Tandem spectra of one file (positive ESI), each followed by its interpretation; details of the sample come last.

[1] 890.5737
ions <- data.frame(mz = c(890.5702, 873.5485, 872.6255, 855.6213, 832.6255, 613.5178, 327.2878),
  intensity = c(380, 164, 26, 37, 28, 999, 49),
  label = c("C46H85NO13P+ (precursor)", "C46H82O13P+ (NH3 lost)", NA, NA, NA, "C40H69O4+", "C20H39O3+"))
Call: PI 37:4, C46H81O13P, [M+NH4]+; phosphatidylinositol by its class-specific fragments. It comes off at 5.6 min.

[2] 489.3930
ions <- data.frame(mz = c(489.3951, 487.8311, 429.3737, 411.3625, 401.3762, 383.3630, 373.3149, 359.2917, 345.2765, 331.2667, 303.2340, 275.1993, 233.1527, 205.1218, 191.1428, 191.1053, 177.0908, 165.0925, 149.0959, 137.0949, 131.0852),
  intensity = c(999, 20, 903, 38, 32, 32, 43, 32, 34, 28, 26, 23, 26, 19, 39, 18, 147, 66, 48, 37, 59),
  label = c("C31H53O4+ (precursor)", NA, "C29H49O2+ (C2H4O2 lost)", "C29H47O+ (C2H6O3 lost)", NA, NA, NA, NA, NA, NA, NA, NA, NA, NA, "C13H19O+", NA, "C11H13O2+", NA, "C10H13O+", NA, "C10H11+"))
Call: Ion formula C31H53O4+; adduct and structure open. It comes off at 5.7 min.

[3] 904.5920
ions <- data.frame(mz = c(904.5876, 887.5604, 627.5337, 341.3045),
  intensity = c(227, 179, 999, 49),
  label = c("C47H87NO13P+ (precursor)", "C47H84O13P+ (NH3 lost)", "C41H71O4+", "C21H41O3+"))
Call: Ion C47H87NO13P+, likely [M+NH4]+ of C47H83O13P; structure open. Class: Glycerophospholipids. It comes off at 5.9 min.

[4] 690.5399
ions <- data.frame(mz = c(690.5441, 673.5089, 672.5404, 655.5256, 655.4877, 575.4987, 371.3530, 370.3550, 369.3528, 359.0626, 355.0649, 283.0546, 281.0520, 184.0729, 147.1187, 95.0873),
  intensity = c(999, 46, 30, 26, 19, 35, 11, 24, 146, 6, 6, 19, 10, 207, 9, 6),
  label = c("C38H77NO7P+ (precursor)", NA, NA, NA, NA, NA, "C23H47O3+", NA, "C27H45+", NA, NA, NA, NA, "C5H15NO4P+", NA, NA))
Call: ether phosphatidylcholine; PC O-30:1; C38H76NO7P; [M+H]+. It comes off at 6.1 min.

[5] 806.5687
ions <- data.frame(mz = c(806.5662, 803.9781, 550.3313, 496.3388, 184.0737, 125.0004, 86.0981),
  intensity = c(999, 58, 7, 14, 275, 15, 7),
  label = c("C46H81NO8P+ (precursor)", NA, NA, "C24H51NO7P+", "C5H15NO4P+", "C2H6O4P+", NA))
Call: PC 38:6, C46H80NO8P, [M+H]+; phosphatidylcholine by its class-specific fragments. It comes off at 6.1 min.

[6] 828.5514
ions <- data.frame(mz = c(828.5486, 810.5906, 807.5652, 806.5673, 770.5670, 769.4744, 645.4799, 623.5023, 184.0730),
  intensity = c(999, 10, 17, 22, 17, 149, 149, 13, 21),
  label = c("C46H80NNaO8P+ (precursor)", NA, NA, NA, NA, "C43H71NaO8P+ (C3H9N lost)", NA, NA, NA))
Call: Ion C46H80NNaO8P+, likely [M+Na]+ of C46H80NO8P; structure open. Class: Glycerophospholipids. It comes off at 6.2 min.

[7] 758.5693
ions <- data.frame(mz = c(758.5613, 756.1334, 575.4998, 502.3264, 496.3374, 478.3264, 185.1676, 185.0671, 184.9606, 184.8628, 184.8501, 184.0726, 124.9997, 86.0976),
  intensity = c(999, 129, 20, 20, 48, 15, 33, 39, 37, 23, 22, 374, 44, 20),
  label = c("C42H81NO8P+ (precursor)", NA, "C37H67O4+", "C26H49NO6P+", "C24H51NO7P+", NA, NA, "C8H11NO4+•", NA, NA, NA, "C5H15NO4P+", "C2H6O4P+", "C5H12N+"))
Call: phosphatidylcholine; PC 34:2; C42H80NO8P; [M+H]+. Sum composition; the individual chains are not resolved. It comes off at 6.2 min.

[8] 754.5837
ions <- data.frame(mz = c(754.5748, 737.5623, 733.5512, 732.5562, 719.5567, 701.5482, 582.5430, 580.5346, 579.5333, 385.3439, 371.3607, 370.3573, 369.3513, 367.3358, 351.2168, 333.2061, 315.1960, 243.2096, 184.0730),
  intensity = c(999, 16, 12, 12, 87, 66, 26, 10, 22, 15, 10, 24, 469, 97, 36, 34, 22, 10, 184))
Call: No annotation. It comes off at 6.3 min.

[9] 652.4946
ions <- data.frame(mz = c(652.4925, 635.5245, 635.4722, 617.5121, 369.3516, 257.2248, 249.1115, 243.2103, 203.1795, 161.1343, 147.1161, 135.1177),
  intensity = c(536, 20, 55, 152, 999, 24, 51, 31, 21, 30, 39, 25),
  label = c("C41H66NO5+ (precursor)", NA, NA, NA, "C27H45+", NA, "C14H17O4+", NA, NA, NA, NA, NA))
Call: Ion C41H66NO5+, likely [M+NH4]+ of C41H62O5; structure open. Class: Steroids and steroid derivatives. It comes off at 6.5 min.

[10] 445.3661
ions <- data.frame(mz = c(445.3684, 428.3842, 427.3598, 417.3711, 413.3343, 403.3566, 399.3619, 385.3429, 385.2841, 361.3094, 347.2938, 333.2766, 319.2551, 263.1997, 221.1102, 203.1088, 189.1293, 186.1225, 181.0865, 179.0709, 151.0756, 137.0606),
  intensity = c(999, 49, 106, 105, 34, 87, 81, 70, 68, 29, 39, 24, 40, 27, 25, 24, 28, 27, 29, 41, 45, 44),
  label = c("C29H49O3+ (precursor)", NA, "C29H47O2+ (H2O lost)", "C28H49O2+ (CO lost)", NA, "C27H47O2+ (C2H2O lost)", "C28H47O+ (CH2O2 lost)", NA, NA, "C24H41O2+ (C5H8O lost)", "C23H39O2+ (C6H10O lost)", NA, NA, "C17H27O2+", NA, NA, NA, NA, "C10H13O3+", "C10H11O3+", "C9H11O2+", "C8H9O2+"))
Call: Ion formula C29H49O3+; adduct and structure open. It comes off at 6.5 min.
Possible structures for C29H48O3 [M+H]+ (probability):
0.24 CC(=O)Oc1cc(C)c2c(c1)CCC(C)(CCCC(C)CCCC(C)CCCC(C)C)O2
0.14 CC(=CC(=O)c1c(C)c(O)c(C)c(C)c1O)CCCC(C)CCCC(C)CCCC(C)C
0.09 Cc1c(OC=O)cc2c(c1C)OC(C)(CCCC(C)CCCC(C)CCCC(C)C)CC2
0.08 Cc1c(C)c2c(c(C)c1O)C(=O)CC(C)(CCCC(C)CCCC(C)CCCC(C)C)O2
0.06 CC(=CCC1=C(C)C(=O)C2(C)OC2(C)C1=O)CCCC(C)CCCC(C)CCCC(C)C
0.39 none of these

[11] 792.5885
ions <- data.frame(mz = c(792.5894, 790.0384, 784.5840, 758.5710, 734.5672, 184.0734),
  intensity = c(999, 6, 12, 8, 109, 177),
  label = c("C46H83NO7P+ (precursor)", NA, NA, NA, NA, "C5H15NO4P+"))
Call: [M+H]+ of PC O-38:6, C46H82NO7P (rule-based lipid annotation). It comes off at 6.6 min.

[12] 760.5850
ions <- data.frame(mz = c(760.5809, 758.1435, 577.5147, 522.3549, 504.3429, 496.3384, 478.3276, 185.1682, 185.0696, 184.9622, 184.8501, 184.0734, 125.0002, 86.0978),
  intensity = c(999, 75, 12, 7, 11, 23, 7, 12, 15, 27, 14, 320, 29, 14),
  label = c("C42H83NO8P+ (precursor)", NA, NA, NA, NA, "C24H51NO7P+", NA, NA, NA, NA, NA, "C5H15NO4P+", "C2H6O4P+", NA))
Call: Level 3: PC 34:1 | C42H82NO8P | [M+H]+. It comes off at 6.7 min.

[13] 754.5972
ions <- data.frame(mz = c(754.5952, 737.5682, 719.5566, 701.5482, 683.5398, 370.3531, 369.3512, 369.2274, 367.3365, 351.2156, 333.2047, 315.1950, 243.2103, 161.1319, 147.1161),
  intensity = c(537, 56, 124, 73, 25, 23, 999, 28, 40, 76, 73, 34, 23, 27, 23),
  label = c("C47H80NO6+ (precursor)", "C47H77O6+ (NH3 lost)", "C47H75O5+ (H2O + NH3 lost)", "C47H73O4+ (2 H2O + NH3 lost)", NA, NA, "C27H45+", NA, NA, "C20H31O5+", "C20H29O4+", NA, NA, NA, NA))
Call: Ion C47H80NO6+, likely [M+NH4]+ of C47H76O6; structure open. Class: Steroids and steroid derivatives. It comes off at 6.7 min.
Possible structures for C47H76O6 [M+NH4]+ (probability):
0.09 CCCCCC(C=CC1C2CC(OO2)C1CC=CCCCC(=O)OC1CCC2(C)C(=CCC3C2CCC2(C)C(C(C)CCCC(C)C)CCC32)C1)OO
0.08 CCCCCC(O)C=CC1C(=O)CC(O)C1CC(=O)CCCCC(=O)OC1CCC2(C)C(=CCC3C2CCC2(C)C(C(C)CCCC(C)C)CCC32)C1 (in silico)
0.06 CCCCCC=CCC(C=CC1C2CC(OO2)C1CCCC(=O)OC1CCC2(C)C(=CCC3C2CCC2(C)C(C(C)CCCC(C)C)CCC32)C1)OO
0.04 CCCCCC=CC=CC1CC(C(CC=CCCCC(=O)OC2CCC3(C)C(=CCC4C3CCC3(C)C(C(C)CCCC(C)C)CCC43)C2)OO)OO1
0.73 none of these

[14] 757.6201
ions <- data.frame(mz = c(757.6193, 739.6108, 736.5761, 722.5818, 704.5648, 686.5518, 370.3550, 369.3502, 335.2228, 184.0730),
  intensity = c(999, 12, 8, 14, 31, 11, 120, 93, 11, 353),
  label = c("C43H86N2O6P+ (precursor)", NA, NA, "C43H81NO5P+ (H2O + NH3 lost)", NA, NA, NA, NA, NA, "C5H15NO4P+"))
Call: Lipid: SM 38:2;O2 (C43H85N2O6P, [M+H]+). It comes off at 6.7 min.

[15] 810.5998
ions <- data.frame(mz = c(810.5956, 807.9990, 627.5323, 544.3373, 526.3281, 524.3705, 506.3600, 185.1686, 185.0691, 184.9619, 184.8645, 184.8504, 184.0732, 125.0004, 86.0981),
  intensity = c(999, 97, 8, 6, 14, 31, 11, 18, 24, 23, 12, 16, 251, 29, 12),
  label = c("C46H85NO8P+ (precursor)", NA, NA, NA, "C28H49NO6P+", "C26H55NO7P+", "C26H53NO6P+", NA, NA, NA, NA, NA, "C5H15NO4P+", "C2H6O4P+", NA))
Call: Fragments are those of a phosphatidylcholine. Mass fits PC 38:4, C46H84NO8P, as [M+H]+. It comes off at 6.9 min.

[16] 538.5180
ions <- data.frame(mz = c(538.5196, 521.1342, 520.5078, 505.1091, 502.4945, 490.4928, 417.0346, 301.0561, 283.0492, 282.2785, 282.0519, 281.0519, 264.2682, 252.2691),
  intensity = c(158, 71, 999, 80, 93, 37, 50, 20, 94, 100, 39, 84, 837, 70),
  label = c("C34H68NO3+ (precursor)", NA, "C34H66NO2+ (H2O lost)", NA, NA, NA, NA, NA, NA, "C18H36NO+", NA, NA, "C18H34N+", "C17H34N+"))
Call: Head-group and chain ions give ceramide: Cer 18:1;O2/16:0, C34H67NO3, [M+H]+. It comes off at 6.9 min.

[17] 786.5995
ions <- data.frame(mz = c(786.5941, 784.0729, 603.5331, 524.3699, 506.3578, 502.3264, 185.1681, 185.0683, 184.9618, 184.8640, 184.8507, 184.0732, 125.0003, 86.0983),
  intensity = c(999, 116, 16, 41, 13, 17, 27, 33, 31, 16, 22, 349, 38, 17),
  label = c("C44H85NO8P+ (precursor)", NA, "C39H71O4+", "C26H55NO7P+", NA, "C26H49NO6P+", NA, NA, NA, NA, NA, "C5H15NO4P+", "C2H6O4P+", NA))
Call: Fragments are those of a phosphatidylcholine. Mass fits PC 36:2, C44H84NO8P, as [M+H]+. It comes off at 6.9 min.

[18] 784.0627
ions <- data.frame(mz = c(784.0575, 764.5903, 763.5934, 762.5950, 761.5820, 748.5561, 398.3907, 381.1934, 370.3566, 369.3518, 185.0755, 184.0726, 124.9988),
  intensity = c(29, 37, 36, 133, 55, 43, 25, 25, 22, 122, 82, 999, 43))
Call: No confident match or formula. It comes off at 6.9 min.

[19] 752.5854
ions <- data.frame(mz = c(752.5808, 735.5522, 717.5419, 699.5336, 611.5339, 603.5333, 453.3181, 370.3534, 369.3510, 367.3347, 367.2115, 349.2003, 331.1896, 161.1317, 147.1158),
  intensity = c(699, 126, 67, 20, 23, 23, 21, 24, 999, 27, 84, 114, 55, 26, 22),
  label = c("C47H78NO6+ (precursor)", "C47H75O6+ (NH3 lost)", "C47H73O5+ (H2O + NH3 lost)", NA, NA, NA, NA, NA, "C27H45+", NA, "C20H31O6+", "C20H29O5+", "C20H27O4+", NA, NA))
Call: Ion C47H78NO6+, likely [M+NH4]+ of C47H74O6; structure open. Class: Steroids and steroid derivatives. It comes off at 7.0 min.

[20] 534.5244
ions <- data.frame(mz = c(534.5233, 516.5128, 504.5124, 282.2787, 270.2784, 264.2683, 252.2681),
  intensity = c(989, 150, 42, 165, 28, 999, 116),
  label = c("C35H68NO2+ (precursor)", "C35H66NO+ (H2O lost)", "C34H66NO+ (CH2O lost)", "C18H36NO+", NA, "C18H34N+", "C17H34N+"))
Call: Ion formula C35H68NO2+; adduct and structure open. Class: Sphingolipids. It comes off at 7.1 min.

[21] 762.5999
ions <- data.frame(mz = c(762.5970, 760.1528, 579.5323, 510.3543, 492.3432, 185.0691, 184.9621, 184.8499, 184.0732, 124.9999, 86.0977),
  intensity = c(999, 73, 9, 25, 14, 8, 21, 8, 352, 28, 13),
  label = c("C42H85NO8P+ (precursor)", NA, NA, "C25H53NO7P+", NA, NA, NA, NA, "C5H15NO4P+", "C2H6O4P+", NA))
Call: [M+H]+ of PC 34:0, C42H84NO8P (rule-based lipid annotation). Sum composition; the individual chains are not resolved. It comes off at 7.2 min.

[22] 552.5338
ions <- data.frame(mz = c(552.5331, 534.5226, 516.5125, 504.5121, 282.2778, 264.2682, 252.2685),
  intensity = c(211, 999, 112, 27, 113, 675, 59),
  label = c("C35H70NO3+ (precursor)", "C35H68NO2+ (H2O lost)", "C35H66NO+ (2 H2O lost)", NA, "C18H36NO+", "C18H34N+", "C17H34N+"))
Call: Head-group and chain ions give ceramide: Cer 18:1;O2/17:0, C35H69NO3, [M+H]+. It comes off at 7.3 min.

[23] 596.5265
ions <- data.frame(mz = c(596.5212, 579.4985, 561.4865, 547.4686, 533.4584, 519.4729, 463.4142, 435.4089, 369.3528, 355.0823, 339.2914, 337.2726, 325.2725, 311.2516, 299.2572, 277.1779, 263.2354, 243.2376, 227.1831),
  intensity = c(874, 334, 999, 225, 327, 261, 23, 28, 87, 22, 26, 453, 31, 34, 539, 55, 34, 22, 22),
  label = c("C36H70NO5+ (precursor)", "C36H67O5+ (NH3 lost)", "C36H65O4+ (H2O + NH3 lost)", "C35H63O4+ (CH7NO lost)", "C34H61O4+ (C2H9NO lost)", NA, NA, NA, NA, NA, NA, "C21H37O3+", NA, NA, "C18H35O3+", NA, NA, NA, NA))
Call: Head-group and chain ions give diacylglycerol: DG 15:0_18:2, C36H66O5, [M+NH4]+. It comes off at 7.3 min.

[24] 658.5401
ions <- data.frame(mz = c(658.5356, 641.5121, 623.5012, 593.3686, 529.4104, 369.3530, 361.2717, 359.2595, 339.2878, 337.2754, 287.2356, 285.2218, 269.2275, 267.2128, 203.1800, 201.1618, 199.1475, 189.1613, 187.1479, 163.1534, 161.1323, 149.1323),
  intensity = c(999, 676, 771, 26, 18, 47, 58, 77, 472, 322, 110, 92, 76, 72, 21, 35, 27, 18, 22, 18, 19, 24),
  label = c("C41H72NO5+ (precursor)", "C41H69O5+ (NH3 lost)", "C41H67O4+ (H2O + NH3 lost)", NA, NA, "C27H45+", "C23H37O3+", "C23H35O3+", "C21H39O3+", "C21H37O3+", "C20H31O+", "C20H29O+", "C20H29+", "C20H27+", NA, NA, NA, NA, NA, NA, NA, NA))
Call: [M+NH4]+ of DG 38:6, C41H68O5 (rule-based lipid annotation). It comes off at 7.4 min.

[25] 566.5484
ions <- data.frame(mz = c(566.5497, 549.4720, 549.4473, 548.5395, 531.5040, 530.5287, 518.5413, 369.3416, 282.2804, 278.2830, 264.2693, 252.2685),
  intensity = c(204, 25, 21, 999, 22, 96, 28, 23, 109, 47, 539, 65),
  label = c("C36H72NO3+ (precursor)", NA, NA, "C36H70NO2+ (H2O lost)", NA, "C36H68NO+ (2 H2O lost)", NA, NA, "C18H36NO+", "C19H36N+", "C18H34N+", "C17H34N+"))
Call: Cer 18:1;O2/18:0, C36H71NO3, [M+H]+; ceramide by its class-specific fragments. It comes off at 7.5 min.

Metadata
Sample: run type: pooled QC; method: reversed phase LC-QTOF
Dataset: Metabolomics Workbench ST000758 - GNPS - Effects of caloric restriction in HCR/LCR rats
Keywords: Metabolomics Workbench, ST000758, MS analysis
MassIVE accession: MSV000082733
